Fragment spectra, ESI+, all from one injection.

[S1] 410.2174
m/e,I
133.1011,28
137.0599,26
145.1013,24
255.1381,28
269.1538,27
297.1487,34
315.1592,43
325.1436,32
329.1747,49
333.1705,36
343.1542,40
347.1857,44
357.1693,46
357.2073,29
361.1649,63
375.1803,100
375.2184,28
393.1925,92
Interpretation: Ion C21H32NO7+, likely [M+NH4]+ of C21H28O7; structure open. (p = 0.94). RT = 7.7 min.
Peaks:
  133.1011 C10H13+
  137.0599 C8H9O2+
  145.1013 C11H13+
  269.1538 C18H21O2+
  297.1487 C19H21O3+
  315.1592 C19H23O4+ (loss of C2H9NO3)
  325.1436 C20H21O4+ (loss of CH11NO3)
  329.1747 C20H25O4+ (loss of CH7NO3)
  333.1705 C19H25O5+ (loss of C2H7NO2)
  343.1542 C20H23O5+ (loss of CH9NO2)
  347.1857 C20H27O5+ (loss of CH5NO2)
  357.1693 C21H25O5+ (loss of 2 H2O + NH3)
  361.1649 C20H25O6+ (loss of CH7NO)
  375.1803 C21H27O6+ (loss of H2O + NH3)

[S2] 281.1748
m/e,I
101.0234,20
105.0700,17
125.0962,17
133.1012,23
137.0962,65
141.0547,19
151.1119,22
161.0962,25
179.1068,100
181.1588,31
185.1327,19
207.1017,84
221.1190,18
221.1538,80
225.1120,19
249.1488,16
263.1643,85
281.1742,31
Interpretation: Ion C16H25O4+, likely [M+H]+ of C16H24O4; structure open. (p = 0.85). RT = 8.3 min.
Peaks:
  101.0234 C4H5O3+
  105.0700 C8H9+
  125.0962 C8H13O+
  133.1012 C10H13+
  137.0962 C9H13O+
  141.0547 C7H9O3+
  151.1119 C10H15O+
  161.0962 C11H13O+
  179.1068 C11H15O2+
  181.1588 C12H21O+
  185.1327 C14H17+ (loss of C2H8O4)
  207.1017 C12H15O3+ (loss of C4H10O)
  221.1538 C14H21O2+ (loss of C2H4O2)
  225.1120 C12H17O4+ (loss of C4H8)
  249.1488 C15H21O3+ (loss of CH4O)
  263.1643 C16H23O3+ (loss of H2O)
  281.1742 precursor

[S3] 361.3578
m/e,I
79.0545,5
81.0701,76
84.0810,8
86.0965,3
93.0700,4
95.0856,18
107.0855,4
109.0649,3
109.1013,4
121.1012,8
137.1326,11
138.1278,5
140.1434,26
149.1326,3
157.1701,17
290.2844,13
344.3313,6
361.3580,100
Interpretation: Ion C24H45N2+, likely [M+H]+ of C24H44N2; structure open. (p = 0.97). RT = 7.9 min.
Peaks:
  79.0545 C6H7+
  81.0701 C6H9+
  84.0810 C5H10N+
  86.0965 C5H12N+
  93.0700 C7H9+
  95.0856 C7H11+
  107.0855 C8H11+
  109.1013 C8H13+
  121.1012 C9H13+
  137.1326 C10H17+
  138.1278 C9H16N+
  140.1434 C9H18N+
  149.1326 C11H17+
  157.1701 C9H21N2+
  290.2844 C20H36N+ (loss of C4H9N)
  344.3313 C24H42N+ (loss of NH3)
  361.3580 precursor
Candidates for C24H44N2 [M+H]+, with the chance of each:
  CC(C)=CCCC(C)=CCCC(C)=CCN(CC=C(C)C)CCCCN (in silico): 21%
  not listed: 79%

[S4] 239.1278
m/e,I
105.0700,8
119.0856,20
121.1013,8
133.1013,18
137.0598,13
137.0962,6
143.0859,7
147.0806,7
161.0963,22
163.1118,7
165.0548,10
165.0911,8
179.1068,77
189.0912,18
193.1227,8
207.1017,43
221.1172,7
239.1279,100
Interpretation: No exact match. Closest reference: Methyl jasmonate, CCC=CCC1C(=O)CCC1CC(=O)OC ([M+H]+ 225.1485), shifted by +13.9793 (+O -H2). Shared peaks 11, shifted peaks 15. So [M+H]+ of C13H18O4. The link is tentative. RT = 7.9 min.
Peaks:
  105.0700 C8H9+
  119.0856 C9H11+
  121.1013 C9H13+
  133.1013 C10H13+
  137.0598 C8H9O2+
  137.0962 C9H13O+
  147.0806 C10H11O+ (loss of C3H8O3)
  161.0963 C11H13O+ (loss of C2H6O3)
  163.1118 C11H15O+ (loss of C2H4O3)
  165.0548 C9H9O3+ (loss of C4H10O)
  165.0911 C10H13O2+ (loss of C3H6O2)
  179.1068 C11H15O2+ (loss of C2H4O2)
  189.0912 C12H13O2+ (loss of CH6O2)
  193.1227 C12H17O2+ (loss of CH2O2)
  207.1017 C12H15O3+ (loss of CH4O)
  221.1172 C13H17O3+ (loss of H2O)
  239.1279 precursor

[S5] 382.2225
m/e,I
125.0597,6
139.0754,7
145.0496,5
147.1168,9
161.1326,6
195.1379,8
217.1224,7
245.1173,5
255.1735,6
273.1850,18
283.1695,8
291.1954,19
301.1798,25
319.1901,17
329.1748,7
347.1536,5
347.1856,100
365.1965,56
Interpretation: Ion C20H32NO6+, likely [M+NH4]+ of C20H28O6; structure open. (p = 1.00). RT = 7.9 min.
Peaks:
  125.0597 C7H9O2+
  139.0754 C8H11O2+
  145.0496 C6H9O4+
  147.1168 C11H15+
  161.1326 C12H17+
  195.1379 C12H19O2+
  217.1224 C14H17O2+
  273.1850 C18H25O2+
  283.1695 C19H23O2+ (loss of CH9NO4)
  291.1954 C18H27O3+ (loss of C2H5NO3)
  301.1798 C19H25O3+ (loss of CH7NO3)
  319.1901 C19H27O4+ (loss of CH5NO2)
  329.1748 C20H25O4+ (loss of 2 H2O + NH3)
  347.1856 C20H27O5+ (loss of H2O + NH3)
  365.1965 C20H29O6+ (loss of NH3)

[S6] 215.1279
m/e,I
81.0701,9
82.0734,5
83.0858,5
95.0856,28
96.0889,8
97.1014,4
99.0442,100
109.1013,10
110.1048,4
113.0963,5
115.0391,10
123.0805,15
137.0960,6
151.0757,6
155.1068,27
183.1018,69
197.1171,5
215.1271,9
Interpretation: The ion is C11H19O4+. Class: Keto acids and derivatives. (p = 1.00). RT = 8.3 min.
Peaks:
  81.0701 C6H9+
  83.0858 C6H11+
  95.0856 C7H11+
  99.0442 C5H7O2+
  109.1013 C8H13+
  113.0963 C7H13O+
  115.0391 C5H7O3+
  123.0805 C8H11O+ (loss of C3H8O3)
  137.0960 C9H13O+ (loss of C2H6O3)
  151.0757 C9H11O2+ (loss of C2H8O2)
  155.1068 C9H15O2+ (loss of C2H4O2)
  183.1018 C10H15O3+ (loss of CH4O)
  197.1171 C11H17O3+ (loss of H2O)
  215.1271 precursor

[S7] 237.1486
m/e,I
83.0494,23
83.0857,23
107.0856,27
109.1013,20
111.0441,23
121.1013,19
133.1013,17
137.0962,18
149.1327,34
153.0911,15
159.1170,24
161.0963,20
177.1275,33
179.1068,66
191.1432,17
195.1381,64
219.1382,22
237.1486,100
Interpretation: Ion C14H21O3+, likely [M+H]+ of C14H20O3; structure open. (p = 0.78). RT = 8.2 min.
Peaks:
  83.0494 C5H7O+
  83.0857 C6H11+
  107.0856 C8H11+
  109.1013 C8H13+
  111.0441 C6H7O2+
  121.1013 C9H13+
  133.1013 C10H13+
  137.0962 C9H13O+
  149.1327 C11H17+ (loss of C3H4O3)
  153.0911 C9H13O2+ (loss of C5H8O)
  159.1170 C12H15+ (loss of C2H6O3)
  161.0963 C11H13O+ (loss of C3H8O2)
  177.1275 C12H17O+ (loss of C2H4O2)
  179.1068 C11H15O2+ (loss of C3H6O)
  191.1432 C13H19O+ (loss of CH2O2)
  195.1381 C12H19O2+ (loss of C2H2O)
  219.1382 C14H19O2+ (loss of H2O)
  237.1486 precursor

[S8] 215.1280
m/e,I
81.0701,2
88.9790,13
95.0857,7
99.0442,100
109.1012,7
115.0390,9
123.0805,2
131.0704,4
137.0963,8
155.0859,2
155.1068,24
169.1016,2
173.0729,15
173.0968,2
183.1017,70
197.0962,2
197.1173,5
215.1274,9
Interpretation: Ion C11H19O4+, likely [M+H]+ of C11H18O4; structure open. Class: Keto acids and derivatives. (p = 0.96). RT = 8.2 min.
Peaks:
  95.0857 C7H11+
  99.0442 C5H7O2+
  109.1012 C8H13+
  115.0390 C5H7O3+
  137.0963 C9H13O+ (loss of C2H6O3)
  155.1068 C9H15O2+ (loss of C2H4O2)
  183.1017 C10H15O3+ (loss of CH4O)
  197.1173 C11H17O3+ (loss of H2O)
  215.1274 precursor
Candidates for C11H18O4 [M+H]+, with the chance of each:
  methyl 4,6-dioxodecanoate, CCCCC(=O)CC(=O)CCC(=O)OC: 18%
  methyl 6,9-dioxodecanoate, COC(=O)CCCCC(=O)CCC(C)=O: 3%
  not listed: 79%

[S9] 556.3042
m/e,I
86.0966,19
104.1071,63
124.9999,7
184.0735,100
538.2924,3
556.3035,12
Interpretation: Ion C28H47NO8P+, likely [M+H]+ of C28H46NO8P; structure open. Class: Glycerophospholipids. (p = 0.74). RT = 8.2 min.
Peaks:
  86.0966 C5H12N+
  104.1071 C5H14NO+
  124.9999 C2H6O4P+
  184.0735 C5H15NO4P+
  556.3035 precursor

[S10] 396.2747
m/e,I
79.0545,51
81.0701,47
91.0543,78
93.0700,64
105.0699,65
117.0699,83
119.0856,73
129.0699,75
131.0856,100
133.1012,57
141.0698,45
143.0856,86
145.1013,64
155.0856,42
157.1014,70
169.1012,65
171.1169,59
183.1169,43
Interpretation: The ion is C22H38NO5+. (p = 1.00). RT = 8.2 min.
Peaks:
  79.0545 C6H7+
  81.0701 C6H9+
  91.0543 C7H7+
  93.0700 C7H9+
  105.0699 C8H9+
  117.0699 C9H9+
  119.0856 C9H11+
  129.0699 C10H9+
  131.0856 C10H11+
  133.1012 C10H13+
  141.0698 C11H9+
  143.0856 C11H11+
  145.1013 C11H13+
  155.0856 C12H11+
  157.1014 C12H13+
  169.1012 C13H13+
  171.1169 C13H15+
  183.1169 C14H15+

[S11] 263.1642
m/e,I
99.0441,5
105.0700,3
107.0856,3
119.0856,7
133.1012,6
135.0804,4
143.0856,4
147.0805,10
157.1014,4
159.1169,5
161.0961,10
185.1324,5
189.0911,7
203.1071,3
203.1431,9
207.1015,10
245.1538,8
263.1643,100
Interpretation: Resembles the [M+H-H2O]+ spectrum of artemisinin (CC1CCC2C(C)C(=O)OC3OC4(C)CCC1C32OO4, m/z 265.1434); the precursor differs by +CH2 -O. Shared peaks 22, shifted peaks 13. That gives C16H23O3+. The scaffold is a hypothesis. RT = 7.8 min.
Peaks:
  99.0441 C5H7O2+
  105.0700 C8H9+
  107.0856 C8H11+
  119.0856 C9H11+
  133.1012 C10H13+
  135.0804 C9H11O+
  143.0856 C11H11+
  147.0805 C10H11O+
  157.1014 C12H13+
  159.1169 C12H15+
  161.0961 C11H13O+
  185.1324 C14H17+ (loss of C2H6O3)
  189.0911 C12H13O2+ (loss of C4H10O)
  203.1431 C14H19O+ (loss of C2H4O2)
  207.1015 C12H15O3+ (loss of C4H8)
  245.1538 C16H21O2+ (loss of H2O)
  263.1643 precursor

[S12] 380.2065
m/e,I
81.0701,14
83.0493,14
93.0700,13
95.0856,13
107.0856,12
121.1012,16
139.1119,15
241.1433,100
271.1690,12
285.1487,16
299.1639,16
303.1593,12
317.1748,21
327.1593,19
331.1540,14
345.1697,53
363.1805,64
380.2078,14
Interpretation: Ion C20H30NO6+, likely [M+NH4]+ of C20H26O6; structure open. (p = 0.93). RT = 7.8 min.
Peaks:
  81.0701 C6H9+
  83.0493 C5H7O+
  93.0700 C7H9+
  95.0856 C7H11+
  107.0856 C8H11+
  121.1012 C9H13+
  139.1119 C9H15O+
  241.1433 C13H21O4+
  271.1690 C18H23O2+
  285.1487 C18H21O3+ (loss of C2H9NO3)
  299.1639 C19H23O3+ (loss of CH7NO3)
  303.1593 C18H23O4+ (loss of C2H7NO2)
  317.1748 C19H25O4+ (loss of CH5NO2)
  327.1593 C20H23O4+ (loss of 2 H2O + NH3)
  331.1540 C19H23O5+ (loss of CH7NO)
  345.1697 C20H25O5+ (loss of H2O + NH3)
  363.1805 C20H27O6+ (loss of NH3)
  380.2078 precursor

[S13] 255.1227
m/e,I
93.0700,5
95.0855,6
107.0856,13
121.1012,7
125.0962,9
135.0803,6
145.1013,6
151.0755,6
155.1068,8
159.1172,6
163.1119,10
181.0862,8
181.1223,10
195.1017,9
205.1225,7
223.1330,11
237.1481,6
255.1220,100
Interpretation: Tentative composition C13H19O5+. (p = 0.89). RT = 7.8 min.
Peaks:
  93.0700 C7H9+
  95.0855 C7H11+
  107.0856 C8H11+
  121.1012 C9H13+
  125.0962 C8H13O+
  135.0803 C9H11O+
  145.1013 C11H13+
  151.0755 C9H11O2+
  155.1068 C9H15O2+
  159.1172 C12H15+ (loss of CH4O5)
  163.1119 C11H15O+ (loss of C2H4O4)
  181.0862 C10H13O3+ (loss of C3H6O2)
  181.1223 C11H17O2+ (loss of C2H2O3)
  195.1017 C11H15O3+ (loss of C2H4O2)
  255.1220 precursor
Candidates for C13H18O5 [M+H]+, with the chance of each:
  COC(=O)C1CC2(C)C(=O)CCCC23OCC1O3: 13%
  CCOC(=O)C12C(=O)OC3C(O)C(CC31)C2(C)C: 8%
  not listed: 79%

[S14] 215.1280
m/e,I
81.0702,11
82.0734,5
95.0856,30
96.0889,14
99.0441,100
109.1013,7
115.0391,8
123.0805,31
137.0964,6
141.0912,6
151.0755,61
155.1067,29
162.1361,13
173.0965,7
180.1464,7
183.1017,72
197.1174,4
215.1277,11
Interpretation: Ion C11H19O4+, likely [M+H]+ of C11H18O4; structure open. Class: Keto acids and derivatives. (p = 0.93). RT = 8.4 min.
Peaks:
  81.0702 C6H9+
  95.0856 C7H11+
  99.0441 C5H7O2+
  109.1013 C8H13+
  115.0391 C5H7O3+
  123.0805 C8H11O+ (loss of C3H8O3)
  137.0964 C9H13O+ (loss of C2H6O3)
  141.0912 C8H13O2+ (loss of C3H6O2)
  151.0755 C9H11O2+ (loss of C2H8O2)
  155.1067 C9H15O2+ (loss of C2H4O2)
  183.1017 C10H15O3+ (loss of CH4O)
  197.1174 C11H17O3+ (loss of H2O)
  215.1277 precursor
Candidates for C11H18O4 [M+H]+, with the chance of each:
  methyl 4,6-dioxodecanoate, CCCCC(=O)CC(=O)CCC(=O)OC: 18%
  methyl 6,9-dioxodecanoate, COC(=O)CCCCC(=O)CCC(C)=O: 3%
  not listed: 79%

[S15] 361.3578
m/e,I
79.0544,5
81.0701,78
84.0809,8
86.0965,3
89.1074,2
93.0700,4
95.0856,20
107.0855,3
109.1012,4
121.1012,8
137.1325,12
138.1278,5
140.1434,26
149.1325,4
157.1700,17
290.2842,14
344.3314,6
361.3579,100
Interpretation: Ion C24H45N2+, likely [M+H]+ of C24H44N2; structure open. (p = 0.97). RT = 7.8 min.
Peaks:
  79.0544 C6H7+
  81.0701 C6H9+
  84.0809 C5H10N+
  86.0965 C5H12N+
  93.0700 C7H9+
  95.0856 C7H11+
  107.0855 C8H11+
  109.1012 C8H13+
  121.1012 C9H13+
  137.1325 C10H17+
  138.1278 C9H16N+
  140.1434 C9H18N+
  149.1325 C11H17+
  157.1700 C9H21N2+
  290.2842 C20H36N+ (loss of C4H9N)
  344.3314 C24H42N+ (loss of NH3)
  361.3579 precursor
Candidates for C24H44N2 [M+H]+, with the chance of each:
  CC(C)=CCCC(C)=CCCC(C)=CCN(CC=C(C)C)CCCCN (in silico): 21%
  not listed: 79%

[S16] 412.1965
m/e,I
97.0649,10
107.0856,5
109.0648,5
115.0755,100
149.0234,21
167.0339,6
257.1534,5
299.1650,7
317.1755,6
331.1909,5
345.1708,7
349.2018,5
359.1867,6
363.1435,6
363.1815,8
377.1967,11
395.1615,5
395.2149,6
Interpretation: Ion C20H30NO8+, likely [M+NH4]+ of C20H26O8; structure open. (p = 0.95). RT = 8.3 min.
Peaks:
  97.0649 C6H9O+
  107.0856 C8H11+
  109.0648 C7H9O+
  115.0755 C6H11O2+
  149.0234 C8H5O3+
  167.0339 C8H7O4+
  257.1534 C17H21O2+
  299.1650 C19H23O3+
  317.1755 C19H25O4+ (loss of CH5NO4)
  363.1435 C19H23O7+ (loss of CH7NO)

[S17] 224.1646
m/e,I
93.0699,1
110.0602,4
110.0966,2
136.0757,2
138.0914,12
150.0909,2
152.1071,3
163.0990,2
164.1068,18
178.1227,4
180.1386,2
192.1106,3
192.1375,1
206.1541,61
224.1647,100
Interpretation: The ion is C13H22NO2+. (p = 1.00). RT = 8.1 min.
Peaks:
  110.0602 C6H8NO+
  138.0914 C8H12NO+ (loss of C5H10O)
  152.1071 C9H14NO+ (loss of C4H8O)
  164.1068 C10H14NO+ (loss of C3H8O)
  178.1227 C11H16NO+ (loss of C2H6O)
  206.1541 C13H20NO+ (loss of H2O)
  224.1647 precursor

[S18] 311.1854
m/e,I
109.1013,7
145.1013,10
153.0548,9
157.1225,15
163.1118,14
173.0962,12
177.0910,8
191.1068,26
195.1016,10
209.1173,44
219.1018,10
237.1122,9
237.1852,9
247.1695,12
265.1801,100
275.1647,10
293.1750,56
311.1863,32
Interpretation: The ion is C17H27O5+. (p = 1.00). RT = 8.2 min.
Peaks:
  109.1013 C8H13+
  145.1013 C11H13+
  153.0548 C8H9O3+
  157.1225 C9H17O2+
  163.1118 C11H15O+
  177.0910 C11H13O2+
  191.1068 C12H15O2+
  195.1016 C11H15O3+
  209.1173 C12H17O3+
  237.1122 C13H17O4+ (loss of C4H10O)
  237.1852 C15H25O2+ (loss of C2H2O3)
  247.1695 C16H23O2+ (loss of CH2O2 + H2O)
  265.1801 C16H25O3+ (loss of CH2O2)
  275.1647 C17H23O3+ (loss of 2 H2O)
  293.1750 C17H25O4+ (loss of H2O)
  311.1863 precursor

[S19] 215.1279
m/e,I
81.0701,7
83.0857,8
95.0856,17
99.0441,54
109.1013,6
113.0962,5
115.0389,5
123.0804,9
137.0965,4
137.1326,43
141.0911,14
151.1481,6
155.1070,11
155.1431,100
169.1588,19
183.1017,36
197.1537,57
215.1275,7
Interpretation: Ion C11H19O4+, likely [M+H]+ of C11H18O4; structure open. (p = 0.92). RT = 7.8 min.
Peaks:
  81.0701 C6H9+
  83.0857 C6H11+
  95.0856 C7H11+
  99.0441 C5H7O2+
  109.1013 C8H13+
  113.0962 C7H13O+
  115.0389 C5H7O3+
  123.0804 C8H11O+ (loss of C3H8O3)
  137.0965 C9H13O+ (loss of C2H6O3)
  137.1326 C10H17+ (loss of CH2O4)
  141.0911 C8H13O2+ (loss of C3H6O2)
  155.1070 C9H15O2+ (loss of C2H4O2)
  183.1017 C10H15O3+ (loss of CH4O)
  215.1275 precursor

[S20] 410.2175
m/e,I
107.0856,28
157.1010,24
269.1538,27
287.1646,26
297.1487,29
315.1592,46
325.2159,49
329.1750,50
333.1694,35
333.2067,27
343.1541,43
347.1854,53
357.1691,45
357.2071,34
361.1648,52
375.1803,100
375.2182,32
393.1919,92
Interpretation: Ion C21H32NO7+, likely [M+NH4]+ of C21H28O7; structure open. (p = 0.96). RT = 8.0 min.
Peaks:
  107.0856 C8H11+
  157.1010 C12H13+
  269.1538 C18H21O2+
  287.1646 C18H23O3+
  297.1487 C19H21O3+
  315.1592 C19H23O4+ (loss of C2H9NO3)
  329.1750 C20H25O4+ (loss of CH7NO3)
  333.1694 C19H25O5+ (loss of C2H7NO2)
  333.2067 C20H29O4+ (loss of CH3NO3)
  343.1541 C20H23O5+ (loss of CH9NO2)
  347.1854 C20H27O5+ (loss of CH5NO2)
  357.1691 C21H25O5+ (loss of 2 H2O + NH3)
  361.1648 C20H25O6+ (loss of CH7NO)
  375.1803 C21H27O6+ (loss of H2O + NH3)
  393.1919 C21H29O7+ (loss of NH3)

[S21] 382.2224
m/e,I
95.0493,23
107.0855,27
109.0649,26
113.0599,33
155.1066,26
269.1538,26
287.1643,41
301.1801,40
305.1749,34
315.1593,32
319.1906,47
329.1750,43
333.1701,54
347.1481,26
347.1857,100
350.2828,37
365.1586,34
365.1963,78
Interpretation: Ion C20H32NO6+, likely [M+NH4]+ of C20H28O6; structure open. (p = 0.97). RT = 8.2 min.
Peaks:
  95.0493 C6H7O+
  107.0855 C8H11+
  109.0649 C7H9O+
  113.0599 C6H9O2+
  155.1066 C9H15O2+
  269.1538 C18H21O2+
  287.1643 C18H23O3+ (loss of C2H9NO3)
  301.1801 C19H25O3+ (loss of CH7NO3)
  305.1749 C18H25O4+ (loss of C2H7NO2)
  315.1593 C19H23O4+ (loss of CH9NO2)
  319.1906 C19H27O4+ (loss of CH5NO2)
  329.1750 C20H25O4+ (loss of 2 H2O + NH3)
  333.1701 C19H25O5+ (loss of CH7NO)
  347.1857 C20H27O5+ (loss of H2O + NH3)
  365.1963 C20H29O6+ (loss of NH3)

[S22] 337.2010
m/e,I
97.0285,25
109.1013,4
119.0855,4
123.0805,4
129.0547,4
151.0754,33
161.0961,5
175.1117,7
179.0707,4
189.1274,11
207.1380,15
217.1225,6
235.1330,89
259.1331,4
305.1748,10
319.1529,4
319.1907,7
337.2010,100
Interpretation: Ion C19H29O5+, likely [M+H]+ of C19H28O5; structure open. (p = 0.83). RT = 7.8 min.
Peaks:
  97.0285 C5H5O2+
  109.1013 C8H13+
  119.0855 C9H11+
  123.0805 C8H11O+
  129.0547 C6H9O3+
  151.0754 C9H11O2+
  161.0961 C11H13O+
  175.1117 C12H15O+
  189.1274 C13H17O+
  207.1380 C13H19O2+
  217.1225 C14H17O2+
  235.1330 C14H19O3+
  259.1331 C16H19O3+ (loss of C3H10O2)
  305.1748 C18H25O4+ (loss of CH4O)
  319.1907 C19H27O4+ (loss of H2O)
  337.2010 precursor

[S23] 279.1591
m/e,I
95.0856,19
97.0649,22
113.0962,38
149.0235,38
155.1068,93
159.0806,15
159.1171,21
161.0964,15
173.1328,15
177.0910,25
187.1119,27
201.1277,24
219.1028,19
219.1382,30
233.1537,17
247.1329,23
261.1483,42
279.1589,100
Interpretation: Ion C16H23O4+, likely [M+H]+ of C16H22O4; structure open. (p = 0.88). RT = 8.1 min.
Peaks:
  95.0856 C7H11+
  97.0649 C6H9O+
  113.0962 C7H13O+
  149.0235 C8H5O3+
  155.1068 C9H15O2+
  159.0806 C11H11O+
  159.1171 C12H15+
  161.0964 C11H13O+
  173.1328 C13H17+
  177.0910 C11H13O2+
  187.1119 C13H15O+ (loss of C3H8O3)
  201.1277 C14H17O+ (loss of C2H6O3)
  219.1382 C14H19O2+ (loss of C2H4O2)
  233.1537 C15H21O2+ (loss of CH2O2)
  247.1329 C15H19O3+ (loss of CH4O)
  261.1483 C16H21O3+ (loss of H2O)
  279.1589 precursor

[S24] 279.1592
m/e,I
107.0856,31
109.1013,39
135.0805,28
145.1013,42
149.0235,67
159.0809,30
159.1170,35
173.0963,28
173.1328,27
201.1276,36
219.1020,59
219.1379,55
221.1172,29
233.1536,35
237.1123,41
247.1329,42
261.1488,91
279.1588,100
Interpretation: Ion C16H23O4+, likely [M+H]+ of C16H22O4; structure open. (p = 0.83). RT = 8.0 min.
Peaks:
  107.0856 C8H11+
  109.1013 C8H13+
  135.0805 C9H11O+
  145.1013 C11H13+
  149.0235 C8H5O3+
  159.0809 C11H11O+
  159.1170 C12H15+
  173.0963 C12H13O+
  173.1328 C13H17+
  201.1276 C14H17O+ (loss of C2H6O3)
  219.1020 C13H15O3+ (loss of C3H8O)
  219.1379 C14H19O2+ (loss of C2H4O2)
  221.1172 C13H17O3+ (loss of C3H6O)
  233.1536 C15H21O2+ (loss of CH2O2)
  237.1123 C13H17O4+ (loss of C3H6)
  247.1329 C15H19O3+ (loss of CH4O)
  261.1488 C16H21O3+ (loss of H2O)
  279.1588 precursor

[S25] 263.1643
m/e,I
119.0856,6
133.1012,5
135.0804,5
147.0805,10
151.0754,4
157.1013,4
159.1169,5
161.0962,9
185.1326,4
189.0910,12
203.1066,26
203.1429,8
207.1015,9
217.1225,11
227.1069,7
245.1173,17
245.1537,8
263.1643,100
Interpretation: The ion is C16H23O3+. (p = 1.00). RT = 8.0 min.
Peaks:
  119.0856 C9H11+
  133.1012 C10H13+
  135.0804 C9H11O+
  147.0805 C10H11O+
  151.0754 C9H11O2+
  157.1013 C12H13+
  159.1169 C12H15+
  161.0962 C11H13O+
  185.1326 C14H17+ (loss of C2H6O3)
  189.0910 C12H13O2+ (loss of C4H10O)
  203.1066 C13H15O2+ (loss of C3H8O)
  203.1429 C14H19O+ (loss of C2H4O2)
  207.1015 C12H15O3+ (loss of C4H8)
  217.1225 C14H17O2+ (loss of C2H6O)
  245.1537 C16H21O2+ (loss of H2O)
  263.1643 precursor

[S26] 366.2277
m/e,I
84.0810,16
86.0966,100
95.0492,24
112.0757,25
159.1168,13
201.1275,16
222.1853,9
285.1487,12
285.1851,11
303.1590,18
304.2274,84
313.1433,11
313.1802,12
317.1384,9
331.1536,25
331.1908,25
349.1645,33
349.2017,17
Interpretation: The ion is C20H32NO5+. (p = 0.93). RT = 7.7 min.
Peaks:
  95.0492 C6H7O+
  159.1168 C12H15+
  201.1275 C14H17O+
  222.1853 C14H24NO+
  285.1487 C18H21O3+ (loss of C2H11NO2)
  285.1851 C19H25O2+ (loss of CH7NO3)
  303.1590 C18H23O4+ (loss of C2H9NO)
  304.2274 C19H30NO2+ (loss of CH2O3)
  313.1802 C20H25O3+ (loss of 2 H2O + NH3)
  331.1908 C20H27O4+ (loss of H2O + NH3)
  349.2017 C20H29O5+ (loss of NH3)

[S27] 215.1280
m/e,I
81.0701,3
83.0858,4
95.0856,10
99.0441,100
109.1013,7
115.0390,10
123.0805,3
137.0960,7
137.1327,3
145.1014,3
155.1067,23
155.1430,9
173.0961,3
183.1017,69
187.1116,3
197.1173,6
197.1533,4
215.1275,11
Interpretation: The ion is C11H19O4+. Class: Keto acids and derivatives. (p = 1.00). RT = 7.9 min.
Peaks:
  95.0856 C7H11+
  99.0441 C5H7O2+
  109.1013 C8H13+
  115.0390 C5H7O3+
  137.0960 C9H13O+ (loss of C2H6O3)
  155.1067 C9H15O2+ (loss of C2H4O2)
  183.1017 C10H15O3+ (loss of CH4O)
  197.1173 C11H17O3+ (loss of H2O)
  215.1275 precursor

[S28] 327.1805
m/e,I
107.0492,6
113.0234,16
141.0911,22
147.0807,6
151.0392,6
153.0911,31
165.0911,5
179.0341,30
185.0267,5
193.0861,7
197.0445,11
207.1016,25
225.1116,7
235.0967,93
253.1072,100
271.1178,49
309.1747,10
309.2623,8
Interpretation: Ion C17H27O6+, likely [M+H]+ of C17H26O6; structure open. (p = 0.96). RT = 8.3 min.
Peaks:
  107.0492 C7H7O+
  113.0234 C5H5O3+
  141.0911 C8H13O2+
  147.0807 C10H11O+
  151.0392 C8H7O3+
  153.0911 C9H13O2+
  165.0911 C10H13O2+
  179.0341 C9H7O4+
  193.0861 C11H13O3+
  197.0445 C9H9O5+
  207.1016 C12H15O3+
  225.1116 C12H17O4+
  253.1072 C13H17O5+ (loss of C4H10O)
  271.1178 C13H19O6+ (loss of C4H8)

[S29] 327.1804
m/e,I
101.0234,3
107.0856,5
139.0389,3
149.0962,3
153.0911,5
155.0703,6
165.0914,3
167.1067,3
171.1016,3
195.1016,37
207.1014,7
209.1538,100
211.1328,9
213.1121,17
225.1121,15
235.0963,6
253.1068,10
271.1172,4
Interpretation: Tentative composition C17H27O6+. (p = 0.80). RT = 8.1 min.
Peaks:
  107.0856 C8H11+
  153.0911 C9H13O2+
  155.0703 C8H11O3+
  195.1016 C11H15O3+
  207.1014 C12H15O3+
  209.1538 C13H21O2+
  211.1328 C12H19O3+
  213.1121 C11H17O4+
  225.1121 C12H17O4+
  253.1068 C13H17O5+ (loss of C4H10O)
  271.1172 C13H19O6+ (loss of C4H8)

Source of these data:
Source given for the study: Ocean Environmental Samples
Acquired on: Q Exactive
Sample: method: Q Exactive LC-MS
Title: 220420 PlumesBlooms EnvMetabOrbi
